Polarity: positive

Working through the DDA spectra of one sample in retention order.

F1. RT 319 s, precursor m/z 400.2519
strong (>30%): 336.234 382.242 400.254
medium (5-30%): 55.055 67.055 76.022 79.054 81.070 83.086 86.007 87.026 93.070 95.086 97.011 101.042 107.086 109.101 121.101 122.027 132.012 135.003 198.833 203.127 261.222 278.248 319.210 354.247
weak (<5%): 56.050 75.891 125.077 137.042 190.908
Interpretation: Ion formula C21H38NO4S+; adduct and structure open.
Peak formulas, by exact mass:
- 400.254 = precursor
- 382.242 = C21H36NO3S+
- 354.247 = C20H36NO2S+
- 278.248 = C18H32NO+
- 261.222 = C18H29O+
- 203.127 = C10H19O4+
- 137.042 = C8H9S+
- 132.012 = C4H6NO2S+
- 122.027 = C3H8NO2S+
- 121.101 = C9H13+
- 109.101 = C8H13+
- 107.086 = C8H11+
- 101.042 = C5H9S+
- 97.011 = C5H5S+
- 95.086 = C7H11+
- 93.070 = C7H9+
- 87.026 = C4H7S+
- 86.007 = C3H4NS+
- 83.086 = C6H11+
- 81.070 = C6H9+
- 79.054 = C6H7+
- 76.022 = C2H6NS+
- 67.055 = C5H7+
- 56.050 = C3H6N+
- 55.055 = C4H7+

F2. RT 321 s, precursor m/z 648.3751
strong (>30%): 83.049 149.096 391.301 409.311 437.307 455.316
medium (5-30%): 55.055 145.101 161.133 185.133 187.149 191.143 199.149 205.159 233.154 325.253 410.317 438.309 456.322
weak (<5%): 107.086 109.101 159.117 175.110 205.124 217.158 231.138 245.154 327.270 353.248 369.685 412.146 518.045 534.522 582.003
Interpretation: Ion formula C35H54NO10+; adduct and structure open.
Peak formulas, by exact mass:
- 455.316 = C29H43O4+
- 437.307 = C32H39N+•
- 409.311 = C28H41O2+
- 391.301 = C28H39O+
- 325.253 = C23H33O+
- 233.154 = C15H21O2+
- 231.138 = C15H19O2+
- 217.158 = C15H21O+
- 205.159 = C14H21O+
- 199.149 = C15H19+
- 191.143 = C13H19O+
- 187.149 = C14H19+
- 185.133 = C14H17+
- 161.133 = C12H17+
- 159.117 = C12H15+
- 149.096 = C10H13O+
- 145.101 = C11H13+
- 109.101 = C8H13+
- 83.049 = C5H7O+
- 55.055 = C4H7+

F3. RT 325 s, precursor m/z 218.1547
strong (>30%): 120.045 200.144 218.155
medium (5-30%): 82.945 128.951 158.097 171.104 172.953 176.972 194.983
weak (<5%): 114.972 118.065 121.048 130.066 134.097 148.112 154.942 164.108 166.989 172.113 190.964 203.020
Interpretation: Ion formula C14H20NO+; adduct and structure open.
Peak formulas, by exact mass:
- 218.155 = precursor
- 200.144 = C14H18N+
- 171.104 = C12H13N+•
- 158.097 = C11H12N+
- 120.045 = C7H6NO+
